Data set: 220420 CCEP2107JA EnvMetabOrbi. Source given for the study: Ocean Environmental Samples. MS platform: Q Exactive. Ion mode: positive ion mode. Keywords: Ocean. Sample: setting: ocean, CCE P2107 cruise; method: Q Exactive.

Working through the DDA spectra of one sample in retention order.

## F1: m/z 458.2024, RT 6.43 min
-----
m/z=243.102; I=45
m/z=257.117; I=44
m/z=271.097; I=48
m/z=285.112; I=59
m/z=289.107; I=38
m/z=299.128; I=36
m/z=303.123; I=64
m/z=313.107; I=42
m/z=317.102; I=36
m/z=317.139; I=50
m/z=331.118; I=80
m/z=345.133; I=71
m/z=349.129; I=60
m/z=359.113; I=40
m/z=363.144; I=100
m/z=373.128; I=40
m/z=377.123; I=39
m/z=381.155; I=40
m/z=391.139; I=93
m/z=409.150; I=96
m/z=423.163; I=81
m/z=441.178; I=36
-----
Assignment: Likely formula C21H28O10 ([M+NH4]+, ion C21H32NO10+).
Peak assignments: 409.150 C20H25O9+ (loss of CH7NO) | 391.139 C20H23O8+ (loss of CH9NO2) | 381.155 C19H25O8+ (loss of C2H7NO2) | 377.123 C19H21O8+ (loss of C2H11NO2) | 373.128 C20H21O7+ (loss of CH11NO3) | 363.144 C19H23O7+ (loss of C2H9NO3) | 359.113 C19H19O7+ (loss of C2H13NO3) | 349.129 C18H21O7+ | 345.133 C19H21O6+ | 331.118 C18H19O6+ | 317.139 C18H21O5+ | 313.107 C18H17O5+ | 299.128 C18H19O4+ | 243.102 C15H15O3+

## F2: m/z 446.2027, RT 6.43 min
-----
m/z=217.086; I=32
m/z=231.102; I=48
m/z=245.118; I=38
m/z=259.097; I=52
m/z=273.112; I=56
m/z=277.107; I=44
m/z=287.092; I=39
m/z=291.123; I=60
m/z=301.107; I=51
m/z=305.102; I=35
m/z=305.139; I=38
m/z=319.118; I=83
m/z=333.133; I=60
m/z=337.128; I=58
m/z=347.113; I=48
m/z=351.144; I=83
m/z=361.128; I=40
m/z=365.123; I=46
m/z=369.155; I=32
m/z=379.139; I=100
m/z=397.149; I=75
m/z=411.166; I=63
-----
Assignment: Likely formula C20H28O10 ([M+NH4]+, ion C20H32NO10+).
Peak assignments: 411.166 C20H27O9+ (loss of H2O + NH3) | 397.149 C19H25O9+ (loss of CH7NO) | 379.139 C19H23O8+ (loss of CH9NO2) | 369.155 C18H25O8+ (loss of C2H7NO2) | 365.123 C18H21O8+ (loss of C2H11NO2) | 361.128 C19H21O7+ (loss of CH11NO3) | 351.144 C18H23O7+ (loss of C2H9NO3) | 347.113 C18H19O7+ (loss of C2H13NO3) | 337.128 C17H21O7+ | 333.133 C18H21O6+ | 319.118 C17H19O6+ | 305.139 C17H21O5+ | 301.107 C17H17O5+ | 245.118 C15H17O3+ | 231.102 C14H15O3+ | 217.086 C13H13O3+

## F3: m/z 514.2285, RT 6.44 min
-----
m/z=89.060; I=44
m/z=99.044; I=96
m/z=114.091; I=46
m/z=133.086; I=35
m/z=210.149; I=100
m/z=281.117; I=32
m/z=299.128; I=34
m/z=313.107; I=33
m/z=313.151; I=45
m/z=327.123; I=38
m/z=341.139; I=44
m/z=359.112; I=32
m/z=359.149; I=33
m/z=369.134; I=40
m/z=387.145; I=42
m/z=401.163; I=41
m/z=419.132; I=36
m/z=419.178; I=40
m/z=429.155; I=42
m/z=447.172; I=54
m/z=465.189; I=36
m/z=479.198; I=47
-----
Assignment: The ion is C24H36NO11+.
Peak assignments: 429.155 C23H25O8+ (loss of CH11NO3) | 419.178 C18H29NO10+• | 387.145 C21H23O7+ | 369.134 C21H21O6+ | 313.151 C12H25O9+ | 281.117 C18H17O3+ | 210.149 C12H20NO2+ | 133.086 C6H13O3+ | 99.044 C5H7O2+ | 89.060 C4H9O2+
